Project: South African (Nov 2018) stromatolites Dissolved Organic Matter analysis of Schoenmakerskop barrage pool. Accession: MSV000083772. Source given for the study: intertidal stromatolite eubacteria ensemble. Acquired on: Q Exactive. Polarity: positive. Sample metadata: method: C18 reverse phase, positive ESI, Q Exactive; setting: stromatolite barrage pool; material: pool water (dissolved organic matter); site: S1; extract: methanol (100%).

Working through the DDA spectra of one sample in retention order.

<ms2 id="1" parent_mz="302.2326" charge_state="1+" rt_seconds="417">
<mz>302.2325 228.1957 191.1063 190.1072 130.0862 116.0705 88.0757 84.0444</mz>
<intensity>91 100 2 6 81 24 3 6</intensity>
<annotation>"C16H32NO4+ precursor" "C13H26NO2+ (C3H6O2 lost)" "" "C8H16NO4+" "C6H12NO2+" "C5H10NO2+" "" "C4H6NO+"</annotation>
</ms2>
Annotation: Composition C16H32NO4+; not identified further.

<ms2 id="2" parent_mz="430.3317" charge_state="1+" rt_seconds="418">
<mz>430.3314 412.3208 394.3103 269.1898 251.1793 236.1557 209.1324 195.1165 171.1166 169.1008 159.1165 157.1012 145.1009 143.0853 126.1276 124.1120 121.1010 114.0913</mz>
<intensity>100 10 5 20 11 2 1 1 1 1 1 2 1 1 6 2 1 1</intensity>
<annotation>"C27H44NO3+ precursor" "C27H42NO2+ (H2O lost)" "C27H40NO+ (2 H2O lost)" "C19H25O+" "" "" "C16H17+" "C15H15+" "C13H15+" "C13H13+" "" "C12H13+" "C11H13+" "C11H11+" "C8H16N+" "C8H14N+" "C9H13+" "C6H12NO+"</annotation>
</ms2>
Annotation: Composition C27H44NO3+; not identified further. Class: Steroids and steroid derivatives.

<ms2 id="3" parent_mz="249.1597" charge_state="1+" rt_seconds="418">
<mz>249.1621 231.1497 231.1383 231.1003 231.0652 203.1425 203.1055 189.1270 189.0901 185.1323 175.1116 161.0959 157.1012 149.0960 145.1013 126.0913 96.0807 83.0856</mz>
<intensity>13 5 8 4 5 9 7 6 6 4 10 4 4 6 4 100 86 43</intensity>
<annotation>"C14H21N2O2+ precursor" "C14H19N2O+ (H2O lost)" "" "" "" "" "" "C13H17O+ (CH4N2O lost)" "C12H13O2+ (C2H8N2 lost)" "" "C12H15O+ (C2H6N2O lost)" "C11H13O+ (C3H8N2O lost)" "C12H13+ (C2H8N2O2 lost)" "C10H13O+" "C11H13+" "C7H12NO+" "C6H10N+" "C6H11+"</annotation>
</ms2>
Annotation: Tentative composition C14H21N2O2+.

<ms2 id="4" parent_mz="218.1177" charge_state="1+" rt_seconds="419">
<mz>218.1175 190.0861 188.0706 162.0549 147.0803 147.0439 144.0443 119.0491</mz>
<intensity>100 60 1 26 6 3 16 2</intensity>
<annotation>"C13H16NO2+ precursor" "C11H12NO2+ (C2H4 lost)" "" "C9H8NO2+ (C4H8 lost)" "C10H11O+ (C3H5NO lost)" "C9H7O2+ (C4H9N lost)" "C9H6NO+ (C4H10O lost)" ""</annotation>
</ms2>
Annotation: Ion C13H16NO2+, likely [M+H]+ of C13H15NO2; structure open.
Structure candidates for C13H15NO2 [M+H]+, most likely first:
  2,4-diethoxyquinoline, CCOc1cc(OCC)c2ccccc2n1: 0.22
  something else: 0.78

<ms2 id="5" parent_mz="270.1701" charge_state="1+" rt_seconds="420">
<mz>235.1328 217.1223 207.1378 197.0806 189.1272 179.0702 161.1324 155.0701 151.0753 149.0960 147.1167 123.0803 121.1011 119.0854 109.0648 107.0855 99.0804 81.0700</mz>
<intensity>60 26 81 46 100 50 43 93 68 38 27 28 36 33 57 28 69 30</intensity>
<annotation>"C14H19O3+ (H2O + NH3 lost)" "C14H17O2+ (2 H2O + NH3 lost)" "C13H19O2+ (CH5NO2 lost)" "C10H13O4+ (C4H11N lost)" "C13H17O+ (CH7NO3 lost)" "" "C12H17+" "C8H11O3+" "C9H11O2+" "C10H13O+" "C11H15+" "C8H11O+" "C9H13+" "C9H11+" "C7H9O+" "C8H11+" "C6H11O+" "C6H9+"</annotation>
</ms2>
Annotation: Composition C14H24NO4+; not identified further.

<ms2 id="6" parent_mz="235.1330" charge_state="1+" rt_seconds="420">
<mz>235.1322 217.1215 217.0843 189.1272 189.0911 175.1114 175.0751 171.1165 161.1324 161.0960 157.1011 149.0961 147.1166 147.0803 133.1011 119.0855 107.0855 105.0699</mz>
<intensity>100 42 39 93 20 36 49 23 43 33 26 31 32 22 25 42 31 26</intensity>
<annotation>"C14H19O3+ precursor" "C14H17O2+ (H2O lost)" "" "C13H17O+ (CH2O2 lost)" "" "C12H15O+ (C2H4O2 lost)" "C11H11O2+ (C3H8O lost)" "C13H15+ (CH2O2 + H2O lost)" "C12H17+ (C2H2O3 lost)" "C11H13O+ (C3H6O2 lost)" "C12H13+ (C2H6O3 lost)" "" "C11H15+ (C3H4O3 lost)" "C10H11O+ (C4H8O2 lost)" "C10H13+" "C9H11+" "C8H11+" "C8H9+"</annotation>
</ms2>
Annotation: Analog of Terrecyclic Acid (C=C1C(=O)CC2C3CCC(C(=O)O)C12CC3(C)C); mass difference -14.0157, -CH2. That gives C14H18O3 ([M+H]+). The formula is firmer than the structure. Co-elutes with 5, which gives this ion as a fragment: possibly formed in the source.

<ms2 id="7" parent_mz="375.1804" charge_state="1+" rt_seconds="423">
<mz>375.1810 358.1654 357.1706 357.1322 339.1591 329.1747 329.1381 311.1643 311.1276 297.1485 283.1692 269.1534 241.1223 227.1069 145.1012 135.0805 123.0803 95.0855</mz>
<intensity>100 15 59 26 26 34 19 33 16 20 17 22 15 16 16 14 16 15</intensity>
<annotation>"C21H27O6+ precursor" "" "C21H25O5+ (H2O lost)" "" "C21H23O4+ (2 H2O lost)" "C20H25O4+ (CH2O2 lost)" "C19H21O5+ (C2H6O lost)" "C20H23O3+ (CH2O2 + H2O lost)" "C19H19O4+ (C2H8O2 lost)" "C19H21O3+ (C2H6O3 lost)" "C19H23O2+ (C2H4O4 lost)" "C18H21O2+" "C16H17O2+" "C15H15O2+" "C11H13+" "C9H11O+" "C8H11O+" "C7H11+"</annotation>
</ms2>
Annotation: Composition C21H27O6+; not identified further.

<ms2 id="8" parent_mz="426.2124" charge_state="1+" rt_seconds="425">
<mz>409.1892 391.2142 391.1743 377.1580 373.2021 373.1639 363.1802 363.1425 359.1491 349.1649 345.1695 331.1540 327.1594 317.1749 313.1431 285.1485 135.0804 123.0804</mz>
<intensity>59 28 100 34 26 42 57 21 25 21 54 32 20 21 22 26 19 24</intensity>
<annotation>"" "" "C21H27O7+ (H2O + NH3 lost)" "" "" "C21H25O6+ (2 H2O + NH3 lost)" "C20H27O6+ (CH5NO2 lost)" "" "C20H23O6+ (CH9NO2 lost)" "C19H25O6+ (C2H7NO2 lost)" "C20H25O5+ (CH7NO3 lost)" "C19H23O5+ (C2H9NO3 lost)" "C20H23O4+ (CH9NO4 lost)" "C19H25O4+" "C19H21O4+" "C18H21O3+" "C9H11O+" "C8H11O+"</annotation>
</ms2>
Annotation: Ion C21H32NO8+, likely [M+NH4]+ of C21H28O8; structure open.

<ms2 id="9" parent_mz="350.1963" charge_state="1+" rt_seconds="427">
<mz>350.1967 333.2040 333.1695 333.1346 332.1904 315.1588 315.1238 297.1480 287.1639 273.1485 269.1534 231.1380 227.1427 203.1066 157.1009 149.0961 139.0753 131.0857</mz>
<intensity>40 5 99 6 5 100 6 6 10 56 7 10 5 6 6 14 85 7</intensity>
<annotation>"C19H28NO5+ precursor" "" "C19H25O5+ (NH3 lost)" "" "" "C19H23O4+ (H2O + NH3 lost)" "" "C19H21O3+ (2 H2O + NH3 lost)" "C18H23O3+ (CH5NO2 lost)" "C17H21O3+ (C2H7NO2 lost)" "C18H21O2+ (CH7NO3 lost)" "C15H19O2+" "C16H19O+" "C13H15O2+" "C12H13+" "C10H13O+" "C8H11O2+" "C10H11+"</annotation>
</ms2>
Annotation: Ion C19H28NO5+, likely [M+NH4]+ of C19H24O5; structure open.

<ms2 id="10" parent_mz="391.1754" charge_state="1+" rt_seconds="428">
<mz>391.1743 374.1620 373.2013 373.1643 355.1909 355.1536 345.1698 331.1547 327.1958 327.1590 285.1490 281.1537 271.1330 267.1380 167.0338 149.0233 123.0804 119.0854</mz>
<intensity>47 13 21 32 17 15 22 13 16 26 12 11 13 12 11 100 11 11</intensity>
<annotation>"C21H27O7+ precursor" "" "" "C21H25O6+ (H2O lost)" "" "C21H23O5+ (2 H2O lost)" "C20H25O5+ (CH2O2 lost)" "C19H23O5+ (C2H4O2 lost)" "" "C20H23O4+ (CH2O2 + H2O lost)" "C18H21O3+" "C19H21O2+" "C17H19O3+" "C18H19O2+" "C8H7O4+" "C8H5O3+" "C8H11O+" "C9H11+"</annotation>
</ms2>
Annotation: Composition C21H27O7+; not identified further.

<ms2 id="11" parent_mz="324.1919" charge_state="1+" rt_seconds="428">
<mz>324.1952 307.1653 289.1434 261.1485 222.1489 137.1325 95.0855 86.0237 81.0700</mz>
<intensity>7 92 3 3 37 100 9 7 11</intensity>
<annotation>"C16H26N3O4+ precursor" "C16H23N2O4+ (NH3 lost)" "" "" "C13H20NO2+" "C10H17+" "C7H11+" "C3H4NO2+" "C6H9+"</annotation>
</ms2>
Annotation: Ion C16H26N3O4+, likely [M+NH4]+ of C16H22N2O4; structure open.

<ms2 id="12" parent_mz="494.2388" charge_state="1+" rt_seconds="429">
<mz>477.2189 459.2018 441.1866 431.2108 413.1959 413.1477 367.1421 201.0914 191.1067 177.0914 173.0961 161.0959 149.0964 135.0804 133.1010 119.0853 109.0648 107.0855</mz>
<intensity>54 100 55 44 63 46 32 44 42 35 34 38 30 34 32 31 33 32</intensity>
<annotation>"" "C25H31O8+ (H2O + NH3 lost)" "" "" "C24H29O6+ (CH7NO3 lost)" "" "" "C13H13O2+" "C12H15O2+" "C11H13O2+" "C12H13O+" "C11H13O+" "C10H13O+" "C9H11O+" "C10H13+" "C9H11+" "C7H9O+" "C8H11+"</annotation>
</ms2>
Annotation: Ion C25H36NO9+, likely [M+NH4]+ of C25H32O9; structure open.

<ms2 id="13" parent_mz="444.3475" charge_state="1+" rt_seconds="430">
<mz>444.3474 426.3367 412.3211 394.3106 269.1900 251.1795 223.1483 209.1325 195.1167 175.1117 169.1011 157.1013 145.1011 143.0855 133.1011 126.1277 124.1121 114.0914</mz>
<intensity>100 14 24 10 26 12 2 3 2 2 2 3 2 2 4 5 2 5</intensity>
<annotation>"C28H46NO3+ precursor" "C28H44NO2+ (H2O lost)" "C27H42NO2+ (CH4O lost)" "C27H40NO+ (CH6O2 lost)" "C19H25O+" "" "C17H19+" "C16H17+" "C15H15+" "C12H15O+" "C13H13+" "C12H13+" "C11H13+" "C11H11+" "C10H13+" "C8H16N+" "C8H14N+" "C6H12NO+"</annotation>
</ms2>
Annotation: Composition C28H46NO3+; not identified further. Class: Steroids and steroid derivatives.

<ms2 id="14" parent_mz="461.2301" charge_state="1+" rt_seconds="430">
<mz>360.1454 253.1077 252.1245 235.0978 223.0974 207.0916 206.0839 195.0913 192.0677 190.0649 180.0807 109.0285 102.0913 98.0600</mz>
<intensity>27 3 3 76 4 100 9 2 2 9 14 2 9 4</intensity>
<annotation>"C20H18N5O2+" "" "" "C14H11N4+" "C13H11N4+" "C14H11N2+" "" "" "" "C14H8N+" "C13H10N+" "" "C5H12NO+" ""</annotation>
</ms2>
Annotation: Ion C25H29N6O3+, likely [M+H]+ of C25H28N6O3; structure open. Class: Benzene and substituted derivatives.

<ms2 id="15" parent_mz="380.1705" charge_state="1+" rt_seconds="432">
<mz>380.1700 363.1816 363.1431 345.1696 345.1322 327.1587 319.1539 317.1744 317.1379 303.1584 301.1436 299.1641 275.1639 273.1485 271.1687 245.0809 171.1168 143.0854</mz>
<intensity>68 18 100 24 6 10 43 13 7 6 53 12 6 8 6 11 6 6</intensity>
<annotation>"C19H26NO7+ precursor" "" "C19H23O7+ (NH3 lost)" "" "C19H21O6+ (H2O + NH3 lost)" "" "C18H23O5+ (CH3NO2 lost)" "" "C18H21O5+ (CH5NO2 lost)" "C18H23O4+ (CH3NO3 lost)" "C18H21O4+ (CH5NO3 lost)" "" "C17H23O3+" "C17H21O3+" "C18H23O2+" "C14H13O4+" "C13H15+" "C11H11+"</annotation>
</ms2>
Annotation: Ion C19H26NO7+, likely [M+NH4]+ of C19H22O7; structure open.

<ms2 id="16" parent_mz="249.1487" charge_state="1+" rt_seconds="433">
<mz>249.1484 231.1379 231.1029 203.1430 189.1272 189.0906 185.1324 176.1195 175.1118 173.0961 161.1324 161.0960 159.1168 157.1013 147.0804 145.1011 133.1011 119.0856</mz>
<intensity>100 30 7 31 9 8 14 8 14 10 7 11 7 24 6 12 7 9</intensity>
<annotation>"C15H21O3+ precursor" "C15H19O2+ (H2O lost)" "" "C14H19O+ (CH2O2 lost)" "C13H17O+ (C2H4O2 lost)" "C12H13O2+ (C3H8O lost)" "C14H17+ (CH2O2 + H2O lost)" "C12H16O+•" "C12H15O+ (C3H6O2 lost)" "C12H13O+ (C3H8O2 lost)" "C12H17+ (C3H4O3 lost)" "C11H13O+ (C4H8O2 lost)" "C12H15+ (C3H6O3 lost)" "C12H13+ (C3H8O3 lost)" "C10H11O+" "C11H13+" "C10H13+" "C9H11+"</annotation>
</ms2>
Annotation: Ion C15H21O3+, likely [M+H]+ of C15H20O3; structure open. Class: Prenol lipids.
Structure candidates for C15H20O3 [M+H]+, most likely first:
  Terrecyclic Acid, C=C1C(=O)CC2C3CCC(C(=O)O)C12CC3(C)C: 0.11
  CC1=C2CC3OC3(C)C2CC2C(C1)OC(=O)C2C: 0.07
  something else: 0.82

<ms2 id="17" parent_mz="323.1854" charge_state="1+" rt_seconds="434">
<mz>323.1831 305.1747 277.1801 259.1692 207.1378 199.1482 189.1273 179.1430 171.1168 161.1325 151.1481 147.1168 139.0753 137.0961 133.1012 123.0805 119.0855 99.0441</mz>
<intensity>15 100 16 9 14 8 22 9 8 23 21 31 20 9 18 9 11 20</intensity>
<annotation>"C18H27O5+ precursor" "C18H25O4+ (H2O lost)" "C17H25O3+ (CH2O2 lost)" "C17H23O2+ (CH2O2 + H2O lost)" "C13H19O2+" "C15H19+" "C13H17O+" "C12H19O+" "C13H15+" "C12H17+" "C11H19+" "C11H15+" "C8H11O2+" "C9H13O+" "C10H13+" "C8H11O+" "C9H11+" "C5H7O2+"</annotation>
</ms2>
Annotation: Ion C18H27O5+, likely [M+H]+ of C18H26O5; structure open.

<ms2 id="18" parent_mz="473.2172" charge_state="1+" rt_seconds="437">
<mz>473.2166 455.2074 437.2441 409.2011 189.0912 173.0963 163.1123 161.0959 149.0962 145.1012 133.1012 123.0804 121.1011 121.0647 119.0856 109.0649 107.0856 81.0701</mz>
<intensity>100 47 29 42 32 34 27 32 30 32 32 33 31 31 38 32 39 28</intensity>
<annotation>"C26H33O8+ precursor" "C26H31O7+ (H2O lost)" "" "C25H29O5+ (CH2O2 + H2O lost)" "C12H13O2+" "C12H13O+" "C11H15O+" "C11H13O+" "C10H13O+" "C11H13+" "C10H13+" "C8H11O+" "C9H13+" "C8H9O+" "C9H11+" "C7H9O+" "C8H11+" "C6H9+"</annotation>
</ms2>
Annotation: Composition C26H33O8+; not identified further.

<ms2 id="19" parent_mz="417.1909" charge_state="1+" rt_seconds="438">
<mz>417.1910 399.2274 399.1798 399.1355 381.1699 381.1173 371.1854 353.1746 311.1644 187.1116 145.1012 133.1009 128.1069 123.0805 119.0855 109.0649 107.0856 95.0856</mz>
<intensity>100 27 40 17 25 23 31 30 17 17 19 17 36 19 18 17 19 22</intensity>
<annotation>"C23H29O7+ precursor" "" "C23H27O6+ (H2O lost)" "" "C23H25O5+ (2 H2O lost)" "" "C22H27O5+ (CH2O2 lost)" "C22H25O4+ (CH2O2 + H2O lost)" "C20H23O3+" "C13H15O+" "C11H13+" "C10H13+" "" "C8H11O+" "C9H11+" "C7H9O+" "C8H11+" "C7H11+"</annotation>
</ms2>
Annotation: Composition C23H29O7+; not identified further.

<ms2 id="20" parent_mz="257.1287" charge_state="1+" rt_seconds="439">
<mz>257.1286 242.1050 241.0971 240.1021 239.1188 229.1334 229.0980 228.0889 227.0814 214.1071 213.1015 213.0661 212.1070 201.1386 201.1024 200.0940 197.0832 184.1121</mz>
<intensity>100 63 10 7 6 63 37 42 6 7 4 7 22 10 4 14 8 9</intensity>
<annotation>"C15H17N2O2+ precursor" "C14H14N2O2+•" "C14H13N2O2+ (CH4 lost)" "C15H14NO2+ (NH3 lost)" "C15H15N2O+ (H2O lost)" "C14H17N2O+ (CO lost)" "C13H13N2O2+ (C2H4 lost)" "C13H12N2O2+•" "C13H11N2O2+ (C2H6 lost)" "" "C13H13N2O+ (C2H4O lost)" "C12H9N2O2+ (C3H8 lost)" "C14H14NO+ (CH3NO lost)" "C13H17N2+ (C2O2 lost)" "C12H13N2O+ (C3H4O lost)" "C12H12N2O+•" "C13H11NO+•" "C13H14N+ (C2H3NO2 lost)"</annotation>
</ms2>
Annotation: Composition C15H17N2O2+; not identified further.

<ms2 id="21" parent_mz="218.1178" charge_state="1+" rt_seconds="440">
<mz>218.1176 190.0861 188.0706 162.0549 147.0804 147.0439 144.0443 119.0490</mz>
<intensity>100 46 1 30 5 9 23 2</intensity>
<annotation>"C13H16NO2+ precursor" "C11H12NO2+ (C2H4 lost)" "" "C9H8NO2+ (C4H8 lost)" "C10H11O+ (C3H5NO lost)" "C9H7O2+ (C4H9N lost)" "C9H6NO+ (C4H10O lost)" ""</annotation>
</ms2>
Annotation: Ion C13H16NO2+, likely [M+H]+ of C13H15NO2; structure open.
Structure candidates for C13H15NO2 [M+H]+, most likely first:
  2,4-diethoxyquinoline, CCOc1cc(OCC)c2ccccc2n1: 0.22
  something else: 0.78

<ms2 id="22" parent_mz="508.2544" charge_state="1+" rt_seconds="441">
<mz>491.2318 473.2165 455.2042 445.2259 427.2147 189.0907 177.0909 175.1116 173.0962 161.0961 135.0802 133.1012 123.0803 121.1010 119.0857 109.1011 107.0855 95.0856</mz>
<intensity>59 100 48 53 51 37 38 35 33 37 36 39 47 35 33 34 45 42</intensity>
<annotation>"" "C26H33O8+ (H2O + NH3 lost)" "" "" "" "C12H13O2+" "C11H13O2+" "C12H15O+" "C12H13O+" "C11H13O+" "C9H11O+" "C10H13+" "C8H11O+" "C9H13+" "C9H11+" "C8H13+" "C8H11+" "C7H11+"</annotation>
</ms2>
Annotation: Ion C26H38NO9+, likely [M+NH4]+ of C26H34O9; structure open.

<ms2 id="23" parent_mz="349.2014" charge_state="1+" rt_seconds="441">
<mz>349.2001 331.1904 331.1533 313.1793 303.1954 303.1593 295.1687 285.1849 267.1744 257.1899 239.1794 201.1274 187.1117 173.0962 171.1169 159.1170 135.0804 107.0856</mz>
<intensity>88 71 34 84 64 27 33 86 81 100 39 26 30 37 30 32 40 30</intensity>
<annotation>"C20H29O5+ precursor" "C20H27O4+ (H2O lost)" "" "C20H25O3+ (2 H2O lost)" "C19H27O3+ (CH2O2 lost)" "C18H23O4+ (C2H6O lost)" "C20H23O2+ (3 H2O lost)" "C19H25O2+ (CH2O2 + H2O lost)" "C19H23O+ (CH6O4 lost)" "C18H25O+ (C2H4O4 lost)" "C18H23+" "C14H17O+" "C13H15O+" "C12H13O+" "C13H15+" "C12H15+" "C9H11O+" "C8H11+"</annotation>
</ms2>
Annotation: Ion C20H29O5+, likely [M+H]+ of C20H28O5; structure open.

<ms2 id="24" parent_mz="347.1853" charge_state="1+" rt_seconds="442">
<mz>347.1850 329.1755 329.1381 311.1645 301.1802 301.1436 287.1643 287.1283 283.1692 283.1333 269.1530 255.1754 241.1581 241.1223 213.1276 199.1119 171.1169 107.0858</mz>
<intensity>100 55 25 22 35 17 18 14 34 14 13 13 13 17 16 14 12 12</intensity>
<annotation>"C20H27O5+ precursor" "C20H25O4+ (H2O lost)" "" "C20H23O3+ (2 H2O lost)" "C19H25O3+ (CH2O2 lost)" "C18H21O4+ (C2H6O lost)" "C18H23O3+ (C2H4O2 lost)" "C17H19O4+ (C3H8O lost)" "C19H23O2+ (CH2O2 + H2O lost)" "C18H19O3+ (C2H8O2 lost)" "C18H21O2+ (C2H6O3 lost)" "" "C17H21O+" "C16H17O2+" "C15H17O+" "C14H15O+" "C13H15+" "C8H11+"</annotation>
</ms2>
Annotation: Composition C20H27O5+; not identified further.

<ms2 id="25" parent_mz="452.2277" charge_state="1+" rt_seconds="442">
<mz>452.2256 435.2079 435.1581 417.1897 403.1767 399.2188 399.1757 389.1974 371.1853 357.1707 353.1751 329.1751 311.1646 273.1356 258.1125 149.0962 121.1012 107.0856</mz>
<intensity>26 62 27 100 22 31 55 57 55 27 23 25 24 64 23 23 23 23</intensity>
<annotation>"C23H34NO8+ precursor" "" "" "C23H29O7+ (H2O + NH3 lost)" "" "" "" "" "C22H27O5+ (CH7NO3 lost)" "C21H25O5+ (C2H9NO3 lost)" "C22H25O4+ (CH9NO4 lost)" "C20H25O4+" "C20H23O3+" "C16H19NO3+•" "C15H16NO3+" "C10H13O+" "C9H13+" "C8H11+"</annotation>
</ms2>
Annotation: Composition C23H34NO8+; not identified further.

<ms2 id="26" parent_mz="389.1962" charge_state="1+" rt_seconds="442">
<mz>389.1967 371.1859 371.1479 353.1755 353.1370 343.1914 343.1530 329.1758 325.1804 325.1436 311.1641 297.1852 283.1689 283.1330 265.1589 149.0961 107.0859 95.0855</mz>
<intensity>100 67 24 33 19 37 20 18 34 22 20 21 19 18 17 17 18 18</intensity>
<annotation>"C22H29O6+ precursor" "C22H27O5+ (H2O lost)" "" "C22H25O4+ (2 H2O lost)" "" "C21H27O4+ (CH2O2 lost)" "C20H23O5+ (C2H6O lost)" "C20H25O4+ (C2H4O2 lost)" "C21H25O3+ (CH2O2 + H2O lost)" "C20H21O4+ (C2H8O2 lost)" "C20H23O3+ (C2H6O3 lost)" "C20H25O2+ (C2H4O4 lost)" "C19H23O2+" "C18H19O3+" "C19H21O+" "C10H13O+" "C8H11+" "C7H11+"</annotation>
</ms2>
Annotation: Composition C22H29O6+; not identified further.

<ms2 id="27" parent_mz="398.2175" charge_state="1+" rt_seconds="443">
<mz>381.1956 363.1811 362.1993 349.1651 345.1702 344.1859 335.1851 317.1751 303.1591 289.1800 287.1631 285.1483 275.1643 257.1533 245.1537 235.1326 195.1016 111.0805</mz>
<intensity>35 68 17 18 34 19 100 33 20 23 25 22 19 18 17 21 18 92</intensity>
<annotation>"" "C20H27O6+ (H2O + NH3 lost)" "" "C19H25O6+ (CH7NO lost)" "C20H25O5+ (2 H2O + NH3 lost)" "C20H26NO4+ (3 H2O lost)" "C19H27O5+ (CH5NO2 lost)" "C19H25O4+ (CH7NO3 lost)" "C18H23O4+ (C2H9NO3 lost)" "C18H25O3+" "" "C18H21O3+" "C17H23O3+" "C17H21O2+" "C16H21O2+" "C14H19O3+" "C11H15O3+" "C7H11O+"</annotation>
</ms2>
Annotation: Ion C20H32NO7+, likely [M+NH4]+ of C20H28O7; structure open.

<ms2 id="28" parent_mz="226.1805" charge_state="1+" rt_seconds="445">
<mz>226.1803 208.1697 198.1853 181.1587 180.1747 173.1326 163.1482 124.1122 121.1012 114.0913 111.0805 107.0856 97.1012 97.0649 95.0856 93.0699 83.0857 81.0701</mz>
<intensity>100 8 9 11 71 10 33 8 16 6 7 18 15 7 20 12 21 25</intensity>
<annotation>"C13H24NO2+ precursor" "C13H22NO+ (H2O lost)" "" "C12H21O+ (CH3NO lost)" "C12H22N+ (CH2O2 lost)" "C13H17+ (2 H2O + NH3 lost)" "C12H19+ (CH5NO2 lost)" "C8H14N+" "C9H13+" "C6H12NO+" "C7H11O+" "C8H11+" "C7H13+" "C6H9O+" "C7H11+" "C7H9+" "C6H11+" "C6H9+"</annotation>
</ms2>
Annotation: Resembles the [M+H-H2O]+ spectrum of Brassylic acid (O=C(O)CCCCCCCCCCCC(=O)O, m/z 227.1642); the precursor differs by +HN -O. That gives C13H24NO2+. Suggests O replaced by NH (such as acid to amide). The scaffold is a hypothesis.

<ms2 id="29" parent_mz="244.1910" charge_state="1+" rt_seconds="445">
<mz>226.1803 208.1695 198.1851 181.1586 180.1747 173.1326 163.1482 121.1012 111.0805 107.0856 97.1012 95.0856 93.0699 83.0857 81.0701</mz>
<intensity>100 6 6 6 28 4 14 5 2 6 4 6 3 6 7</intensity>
<annotation>"C13H24NO2+ (H2O lost)" "C13H22NO+ (2 H2O lost)" "C12H24NO+ (CH2O2 lost)" "C12H21O+ (CH5NO2 lost)" "C12H22N+ (CH2O2 + H2O lost)" "C13H17+ (H9NO3 lost)" "C12H19+ (CH7NO3 lost)" "C9H13+" "" "C8H11+" "C7H13+" "C7H11+" "" "C6H11+" "C6H9+"</annotation>
</ms2>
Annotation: Ion C13H26NO3+, likely [M+H]+ of C13H25NO3; structure open. Class: Fatty Acyls.
Structure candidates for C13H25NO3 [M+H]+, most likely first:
  13-amino-13-oxotridecanoic acid, NC(=O)CCCCCCCCCCCC(=O)O (in silico): 0.21
  something else: 0.79
